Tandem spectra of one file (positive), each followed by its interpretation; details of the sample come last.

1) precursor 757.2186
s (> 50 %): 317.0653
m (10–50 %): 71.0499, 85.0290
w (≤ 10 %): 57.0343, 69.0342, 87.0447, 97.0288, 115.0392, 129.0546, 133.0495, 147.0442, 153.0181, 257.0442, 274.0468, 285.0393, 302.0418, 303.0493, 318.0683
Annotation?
Composition C33H41O20+; not identified further. Likely class: Flavonoids. Confidence 1.00. Collision energy 27.5.
Annotated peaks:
- 69.0342 C4H5O+
- 71.0499 C4H7O+
- 85.0290 C4H5O2+
- 97.0288 C5H5O2+
- 115.0392 C5H7O3+
- 129.0546 C6H9O3+
- 153.0181 C7H5O4+
- 303.0493 C15H11O7+
- 317.0653 C16H13O7+

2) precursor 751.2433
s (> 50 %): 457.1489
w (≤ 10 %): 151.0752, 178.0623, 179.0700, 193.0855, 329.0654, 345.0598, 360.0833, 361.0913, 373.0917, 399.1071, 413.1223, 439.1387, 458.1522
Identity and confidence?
Likely formula C35H42O18 ([M+H]+, ion C35H43O18+). Confidence 0.97. Collision energy 27.5.
Annotated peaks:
- 361.0913 C18H17O8+
- 373.0917 C19H17O8+
- 457.1489 C24H25O9+

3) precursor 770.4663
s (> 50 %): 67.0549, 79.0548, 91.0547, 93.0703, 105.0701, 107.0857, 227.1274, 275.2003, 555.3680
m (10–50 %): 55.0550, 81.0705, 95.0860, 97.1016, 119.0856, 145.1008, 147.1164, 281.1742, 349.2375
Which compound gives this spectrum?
Formula only (level 4): C40H64O13, [M+NH4]+. Collision energy 27.5.
Annotated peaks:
- 55.0550 C4H7+
- 67.0549 C5H7+
- 79.0548 C6H7+
- 81.0705 C6H9+
- 91.0547 C7H7+
- 93.0703 C7H9+
- 95.0860 C7H11+
- 97.1016 C7H13+
- 105.0701 C8H9+
- 107.0857 C8H11+
- 119.0856 C9H11+
- 145.1008 C11H13+
- 147.1164 C11H15+
- 227.1274 C12H19O4+
- 275.2003 C18H27O2+
- 281.1742 C16H25O4+
- 349.2375 C21H33O4+

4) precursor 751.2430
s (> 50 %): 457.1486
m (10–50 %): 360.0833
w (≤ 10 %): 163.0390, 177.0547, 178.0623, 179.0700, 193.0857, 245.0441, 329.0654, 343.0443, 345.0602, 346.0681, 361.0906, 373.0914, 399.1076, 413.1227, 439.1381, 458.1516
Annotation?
Likely formula C35H42O18 ([M+H]+, ion C35H43O18+). Confidence 0.97. Collision energy 27.5.
Annotated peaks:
- 179.0700 C10H11O3+
- 193.0857 C11H13O3+
- 329.0654 C17H13O7+
- 360.0833 C18H16O8+•
- 361.0906 C18H17O8+
- 373.0914 C19H17O8+
- 413.1227 C22H21O8+
- 439.1381 C24H23O8+
- 457.1486 C24H25O9+

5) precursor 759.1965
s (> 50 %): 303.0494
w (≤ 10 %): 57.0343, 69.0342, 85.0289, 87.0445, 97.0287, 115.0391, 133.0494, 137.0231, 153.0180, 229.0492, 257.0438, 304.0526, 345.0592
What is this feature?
Composition C32H39O21+; not identified further. Likely class: Flavonoids. Confidence 0.98. Collision energy 27.5.
Annotated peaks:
- 69.0342 C4H5O+
- 85.0289 C4H5O2+
- 87.0445 C4H7O2+
- 97.0287 C5H5O2+
- 115.0391 C5H7O3+
- 133.0494 C5H9O4+
- 229.0492 C13H9O4+
- 303.0494 C15H11O7+

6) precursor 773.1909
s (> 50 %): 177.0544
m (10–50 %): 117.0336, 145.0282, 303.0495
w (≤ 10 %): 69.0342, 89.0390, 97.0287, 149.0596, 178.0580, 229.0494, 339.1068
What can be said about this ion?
Composition C36H37O19+; not identified further. Likely class: Flavonoids. Confidence 0.99. Collision energy 27.5.
Annotated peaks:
- 89.0390 C7H5+
- 117.0336 C8H5O+
- 145.0282 C9H5O2+
- 149.0596 C9H9O2+
- 177.0544 C10H9O3+
- 303.0495 C15H11O7+
- 339.1068 C16H19O8+

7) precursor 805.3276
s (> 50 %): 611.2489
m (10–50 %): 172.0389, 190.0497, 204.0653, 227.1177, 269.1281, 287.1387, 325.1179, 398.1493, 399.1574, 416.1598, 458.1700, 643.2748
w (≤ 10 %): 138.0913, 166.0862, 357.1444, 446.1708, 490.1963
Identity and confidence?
Tentative: Ep-PxB-5 (C41H48N4O13, [M+H]+), OCC1OC(OCCc2c(Cc3[nH]c4c(c3C)C(=O)C(C(=O)OC)C4c3[nH]c(C=C4NC(=O)C(C=C)=C4C)c(C)c3CCC(=O)O)[nH]c(C=O)c2C)C(O)C(O)C1O, or a close isomer. Collision energy 27.5.
Annotated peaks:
- 138.0913 C8H12NO+
- 166.0862 C9H12NO2+
- 190.0497 C10H8NO3+
- 204.0653 C11H10NO3+
- 227.1177 C14H15N2O+
- 269.1281 C16H17N2O2+
- 287.1387 C16H19N2O3+
- 325.1179 C18H17N2O4+
- 357.1444 C19H21N2O5+
- 398.1493 C24H20N3O3+
- 399.1574 C24H21N3O3+•
- 416.1598 C24H22N3O4+
- 446.1708 C25H24N3O5+
- 458.1700 C26H24N3O5+
- 490.1963 C27H28N3O6+

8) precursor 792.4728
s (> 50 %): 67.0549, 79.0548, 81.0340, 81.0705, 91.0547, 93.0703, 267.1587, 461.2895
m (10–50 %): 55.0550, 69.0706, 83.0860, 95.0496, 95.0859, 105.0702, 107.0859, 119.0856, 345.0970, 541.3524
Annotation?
Likely formula C39H66O15 ([M+NH4]+, ion C39H70NO15+). Confidence 0.92. Collision energy 27.5.
Annotated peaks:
- 55.0550 C4H7+
- 67.0549 C5H7+
- 69.0706 C5H9+
- 79.0548 C6H7+
- 81.0340 C5H5O+
- 81.0705 C6H9+
- 83.0860 C6H11+
- 91.0547 C7H7+
- 93.0703 C7H9+
- 95.0496 C6H7O+
- 95.0859 C7H11+
- 105.0702 C8H9+
- 107.0859 C8H11+
- 119.0856 C9H11+
- 267.1587 C15H23O4+
- 345.0970 C18H17O7+

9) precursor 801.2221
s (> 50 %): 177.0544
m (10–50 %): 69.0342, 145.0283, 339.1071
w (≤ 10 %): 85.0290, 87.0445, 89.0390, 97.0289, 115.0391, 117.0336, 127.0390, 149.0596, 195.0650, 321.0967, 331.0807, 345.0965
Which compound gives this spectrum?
Composition C38H41O19+; not identified further. Likely class: Flavonoids. Confidence 1.00. Collision energy 27.5.
Annotated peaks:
- 69.0342 C4H5O+
- 85.0290 C4H5O2+
- 117.0336 C8H5O+
- 145.0283 C9H5O2+
- 177.0544 C10H9O3+
- 195.0650 C10H11O4+
- 321.0967 C16H17O7+
- 331.0807 C17H15O7+
- 339.1071 C16H19O8+

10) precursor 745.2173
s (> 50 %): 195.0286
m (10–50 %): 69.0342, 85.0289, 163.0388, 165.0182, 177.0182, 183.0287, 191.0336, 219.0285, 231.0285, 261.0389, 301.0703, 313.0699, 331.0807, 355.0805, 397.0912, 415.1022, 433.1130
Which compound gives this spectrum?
Likely formula C32H40O20 ([M+H]+, ion C32H41O20+). Confidence 0.97. Collision energy 27.5.
Annotated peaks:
- 69.0342 C4H5O+
- 85.0289 C4H5O2+
- 163.0388 C9H7O3+
- 165.0182 C8H5O4+
- 177.0182 C9H5O4+
- 183.0287 C8H7O5+
- 191.0336 C10H7O4+
- 195.0286 C9H7O5+
- 219.0285 C11H7O5+
- 231.0285 C12H7O5+
- 261.0389 C13H9O6+
- 301.0703 C16H13O6+
- 313.0699 C17H13O6+
- 331.0807 C17H15O7+
- 355.0805 C19H15O7+
- 397.0912 C21H17O8+
- 415.1022 C21H19O9+
- 433.1130 C21H21O10+

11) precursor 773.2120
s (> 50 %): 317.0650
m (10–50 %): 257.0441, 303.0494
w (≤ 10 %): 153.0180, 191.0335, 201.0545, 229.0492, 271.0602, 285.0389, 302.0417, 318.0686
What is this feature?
Composition C33H41O21+; not identified further. Confidence 0.99. Collision energy 27.5.
Annotated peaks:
- 153.0180 C7H5O4+
- 229.0492 C13H9O4+
- 257.0441 C14H9O5+
- 285.0389 C15H9O6+
- 303.0494 C15H11O7+
- 317.0650 C16H13O7+

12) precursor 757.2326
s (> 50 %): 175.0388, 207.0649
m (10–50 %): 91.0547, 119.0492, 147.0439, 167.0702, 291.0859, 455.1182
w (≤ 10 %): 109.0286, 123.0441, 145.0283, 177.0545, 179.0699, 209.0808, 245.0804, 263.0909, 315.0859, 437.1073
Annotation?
Likely formula C37H40O17 ([M+H]+, ion C37H41O17+). Confidence 0.95. Collision energy 27.5.
Annotated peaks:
- 91.0547 C7H7+
- 109.0286 C6H5O2+
- 119.0492 C8H7O+
- 123.0441 C7H7O2+
- 145.0283 C9H5O2+
- 147.0439 C9H7O2+
- 167.0702 C9H11O3+
- 175.0388 C10H7O3+
- 177.0545 C10H9O3+
- 179.0699 C10H11O3+
- 207.0649 C11H11O4+
- 209.0808 C11H13O4+
- 245.0804 C14H13O4+
- 263.0909 C14H15O5+
- 291.0859 C15H15O6+
- 315.0859 C17H15O6+
- 437.1073 C20H21O11+
- 455.1182 C20H23O12+

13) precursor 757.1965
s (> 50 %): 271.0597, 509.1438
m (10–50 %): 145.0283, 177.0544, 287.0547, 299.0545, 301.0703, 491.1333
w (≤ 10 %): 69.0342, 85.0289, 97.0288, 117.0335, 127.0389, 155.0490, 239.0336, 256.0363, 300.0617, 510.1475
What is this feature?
Likely formula C36H36O18 ([M+H]+, ion C36H37O18+). Confidence 0.97. Collision energy 27.5.
Annotated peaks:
- 69.0342 C4H5O+
- 85.0289 C4H5O2+
- 97.0288 C5H5O2+
- 117.0335 C8H5O+
- 127.0389 C6H7O3+
- 145.0283 C9H5O2+
- 155.0490 C11H7O+
- 177.0544 C10H9O3+
- 271.0597 C15H11O5+
- 287.0547 C15H11O6+
- 299.0545 C16H11O6+
- 301.0703 C16H13O6+
- 491.1333 C27H23O9+
- 509.1438 C27H25O10+

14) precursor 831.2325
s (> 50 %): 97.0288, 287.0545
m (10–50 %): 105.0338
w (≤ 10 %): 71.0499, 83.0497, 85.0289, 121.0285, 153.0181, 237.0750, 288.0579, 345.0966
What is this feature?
Composition C39H43O20+; not identified further. Likely class: Flavonoids. Confidence 0.95. Collision energy 27.5.
Annotated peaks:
- 71.0499 C4H7O+
- 85.0289 C4H5O2+
- 97.0288 C5H5O2+
- 105.0338 C7H5O+
- 287.0545 C15H11O6+
- 345.0966 C18H17O7+

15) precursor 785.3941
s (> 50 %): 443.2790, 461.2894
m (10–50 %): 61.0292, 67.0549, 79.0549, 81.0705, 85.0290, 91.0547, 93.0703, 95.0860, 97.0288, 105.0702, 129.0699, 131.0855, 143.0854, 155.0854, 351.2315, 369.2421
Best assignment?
Composition C39H61O16+; not identified further. Confidence 0.99. Collision energy 27.5.
Annotated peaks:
- 61.0292 C2H5O2+
- 67.0549 C5H7+
- 79.0549 C6H7+
- 81.0705 C6H9+
- 85.0290 C4H5O2+
- 91.0547 C7H7+
- 93.0703 C7H9+
- 95.0860 C7H11+
- 97.0288 C5H5O2+
- 105.0702 C8H9+
- 129.0699 C10H9+
- 131.0855 C10H11+
- 143.0854 C11H11+
- 155.0854 C12H11+
- 351.2315 C24H31O2+
- 369.2421 C24H33O3+
- 443.2790 C27H39O5+
- 461.2894 C27H41O6+

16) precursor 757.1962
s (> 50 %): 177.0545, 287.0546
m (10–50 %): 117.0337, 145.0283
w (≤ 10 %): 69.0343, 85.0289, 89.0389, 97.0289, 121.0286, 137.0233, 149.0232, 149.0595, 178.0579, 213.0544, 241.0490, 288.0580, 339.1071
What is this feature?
Composition C36H37O18+; not identified further. Likely class: Flavonoids. Confidence 0.93. Collision energy 27.5.
Annotated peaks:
- 117.0337 C8H5O+
- 137.0233 C7H5O3+
- 145.0283 C9H5O2+
- 149.0595 C9H9O2+
- 177.0545 C10H9O3+
- 287.0546 C15H11O6+
- 339.1071 C16H19O8+

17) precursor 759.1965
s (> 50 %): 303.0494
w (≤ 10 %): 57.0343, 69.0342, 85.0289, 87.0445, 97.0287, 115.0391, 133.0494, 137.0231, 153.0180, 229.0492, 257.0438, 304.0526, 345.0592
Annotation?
Composition C32H39O21+; not identified further. Likely class: Flavonoids. Confidence 0.98. Collision energy 27.5.
Annotated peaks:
- 69.0342 C4H5O+
- 85.0289 C4H5O2+
- 87.0445 C4H7O2+
- 97.0287 C5H5O2+
- 115.0391 C5H7O3+
- 133.0494 C5H9O4+
- 229.0492 C13H9O4+
- 303.0494 C15H11O7+

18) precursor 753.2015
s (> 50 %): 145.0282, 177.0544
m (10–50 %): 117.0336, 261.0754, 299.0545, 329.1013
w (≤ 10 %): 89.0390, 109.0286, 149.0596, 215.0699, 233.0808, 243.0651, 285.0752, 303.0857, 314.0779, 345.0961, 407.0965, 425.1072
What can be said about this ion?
Ion C37H37O17+; neutral C37H36O17, RDBE 20; structure open. Collision energy 27.5.
Annotated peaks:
- 89.0390 C7H5+
- 109.0286 C6H5O2+
- 117.0336 C8H5O+
- 145.0282 C9H5O2+
- 149.0596 C9H9O2+
- 177.0544 C10H9O3+
- 215.0699 C13H11O3+
- 233.0808 C13H13O4+
- 243.0651 C14H11O4+
- 261.0754 C14H13O5+
- 285.0752 C16H13O5+
- 299.0545 C16H11O6+
- 303.0857 C16H15O6+
- 329.1013 C18H17O6+
- 345.0961 C18H17O7+
- 407.0965 C19H19O10+
- 425.1072 C19H21O11+

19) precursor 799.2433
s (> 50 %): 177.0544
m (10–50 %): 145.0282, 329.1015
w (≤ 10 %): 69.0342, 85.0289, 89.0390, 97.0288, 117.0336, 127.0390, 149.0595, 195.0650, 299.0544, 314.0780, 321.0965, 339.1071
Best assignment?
Composition C39H43O18+; not identified further. Likely class: Isoflavonoids. Confidence 0.93. Collision energy 27.5.
Annotated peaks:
- 69.0342 C4H5O+
- 117.0336 C8H5O+
- 145.0282 C9H5O2+
- 149.0595 C9H9O2+
- 177.0544 C10H9O3+
- 195.0650 C10H11O4+
- 299.0544 C16H11O6+
- 321.0965 C16H17O7+
- 329.1015 C18H17O6+
- 339.1071 C16H19O8+

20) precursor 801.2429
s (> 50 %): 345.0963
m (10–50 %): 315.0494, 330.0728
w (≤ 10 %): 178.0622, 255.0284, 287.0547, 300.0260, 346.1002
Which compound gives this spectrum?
Composition C35H45O21+; not identified further. Confidence 0.97. Collision energy 27.5.
Annotated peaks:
- 287.0547 C15H11O6+
- 315.0494 C16H11O7+
- 330.0728 C17H14O7+•
- 345.0963 C18H17O7+

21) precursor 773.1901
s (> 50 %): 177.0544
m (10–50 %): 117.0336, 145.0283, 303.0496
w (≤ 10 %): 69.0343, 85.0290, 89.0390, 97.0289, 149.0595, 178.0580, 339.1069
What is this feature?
Composition C36H37O19+; not identified further. Likely class: Flavonoids. Confidence 0.99. Collision energy 27.5.
Annotated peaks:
- 89.0390 C7H5+
- 117.0336 C8H5O+
- 145.0283 C9H5O2+
- 149.0595 C9H9O2+
- 177.0544 C10H9O3+
- 303.0496 C15H11O7+
- 339.1069 C16H19O8+

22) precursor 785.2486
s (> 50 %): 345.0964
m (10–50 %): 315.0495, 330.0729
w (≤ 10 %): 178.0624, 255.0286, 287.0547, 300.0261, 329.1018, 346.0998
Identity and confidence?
Composition C35H45O20+; not identified further. Confidence 0.97. Collision energy 27.5.
Annotated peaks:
- 287.0547 C15H11O6+
- 315.0495 C16H11O7+
- 330.0729 C17H14O7+•
- 345.0964 C18H17O7+

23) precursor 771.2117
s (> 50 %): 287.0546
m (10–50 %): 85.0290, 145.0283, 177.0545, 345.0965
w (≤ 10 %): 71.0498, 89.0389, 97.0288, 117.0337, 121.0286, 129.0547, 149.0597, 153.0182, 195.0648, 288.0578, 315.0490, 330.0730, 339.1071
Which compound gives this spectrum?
Composition C37H39O18+; not identified further. Likely class: Flavonoids. Confidence 1.00. Collision energy 27.5.
Annotated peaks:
- 71.0498 C4H7O+
- 85.0290 C4H5O2+
- 117.0337 C8H5O+
- 145.0283 C9H5O2+
- 177.0545 C10H9O3+
- 287.0546 C15H11O6+
- 315.0490 C16H11O7+
- 345.0965 C18H17O7+

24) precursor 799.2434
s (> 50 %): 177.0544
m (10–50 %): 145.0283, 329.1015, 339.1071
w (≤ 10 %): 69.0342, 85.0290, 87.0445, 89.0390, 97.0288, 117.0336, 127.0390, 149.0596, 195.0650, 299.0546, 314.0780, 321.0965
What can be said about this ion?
Composition C39H43O18+; not identified further. Likely class: Isoflavonoids. Confidence 0.93. Collision energy 27.5.
Annotated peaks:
- 69.0342 C4H5O+
- 117.0336 C8H5O+
- 145.0283 C9H5O2+
- 177.0544 C10H9O3+
- 195.0650 C10H11O4+
- 299.0546 C16H11O6+
- 321.0965 C16H17O7+
- 329.1015 C18H17O6+
- 339.1071 C16H19O8+

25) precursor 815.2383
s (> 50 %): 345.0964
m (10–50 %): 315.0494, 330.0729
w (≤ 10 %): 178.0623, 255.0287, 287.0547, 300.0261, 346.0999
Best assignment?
Composition C39H43O19+; not identified further. Confidence 0.99. Collision energy 27.5.
Annotated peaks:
- 287.0547 C15H11O6+
- 315.0494 C16H11O7+
- 330.0729 C17H14O7+•
- 345.0964 C18H17O7+

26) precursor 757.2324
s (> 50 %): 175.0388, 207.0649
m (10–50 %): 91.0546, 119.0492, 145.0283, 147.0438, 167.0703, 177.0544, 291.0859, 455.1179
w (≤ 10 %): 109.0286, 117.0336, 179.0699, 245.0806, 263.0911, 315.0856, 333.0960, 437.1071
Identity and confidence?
Likely formula C37H40O17 ([M+H]+, ion C37H41O17+). Confidence 0.95. Collision energy 27.5.
Annotated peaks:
- 91.0546 C7H7+
- 109.0286 C6H5O2+
- 117.0336 C8H5O+
- 119.0492 C8H7O+
- 145.0283 C9H5O2+
- 147.0438 C9H7O2+
- 167.0703 C9H11O3+
- 175.0388 C10H7O3+
- 177.0544 C10H9O3+
- 179.0699 C10H11O3+
- 207.0649 C11H11O4+
- 245.0806 C14H13O4+
- 263.0911 C14H15O5+
- 291.0859 C15H15O6+
- 315.0856 C17H15O6+
- 333.0960 C17H17O7+
- 437.1071 C20H21O11+
- 455.1179 C20H23O12+

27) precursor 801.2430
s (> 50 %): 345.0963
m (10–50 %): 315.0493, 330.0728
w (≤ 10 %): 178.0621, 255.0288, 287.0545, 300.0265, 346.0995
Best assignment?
Composition C35H45O21+; not identified further. Confidence 0.97. Collision energy 27.5.
Annotated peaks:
- 287.0545 C15H11O6+
- 315.0493 C16H11O7+
- 330.0728 C17H14O7+•
- 345.0963 C18H17O7+

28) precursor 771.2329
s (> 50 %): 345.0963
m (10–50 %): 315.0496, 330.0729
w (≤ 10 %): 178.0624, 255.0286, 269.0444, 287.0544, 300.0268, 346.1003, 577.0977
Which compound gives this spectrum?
Likely formula C34H42O20 ([M+H]+, ion C34H43O20+). Confidence 0.96. Collision energy 27.5.
Annotated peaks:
- 287.0544 C15H11O6+
- 315.0496 C16H11O7+
- 330.0729 C17H14O7+•
- 345.0963 C18H17O7+

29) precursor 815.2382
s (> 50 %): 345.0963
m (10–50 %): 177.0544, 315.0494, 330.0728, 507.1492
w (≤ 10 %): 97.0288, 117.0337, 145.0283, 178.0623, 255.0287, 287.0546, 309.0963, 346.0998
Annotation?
Likely formula C39H42O19 ([M+H]+, ion C39H43O19+). Confidence 0.95. Collision energy 27.5.
Annotated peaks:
- 97.0288 C5H5O2+
- 145.0283 C9H5O2+
- 177.0544 C10H9O3+
- 287.0546 C15H11O6+
- 315.0494 C16H11O7+
- 330.0728 C17H14O7+•
- 345.0963 C18H17O7+
- 507.1492 C24H27O12+
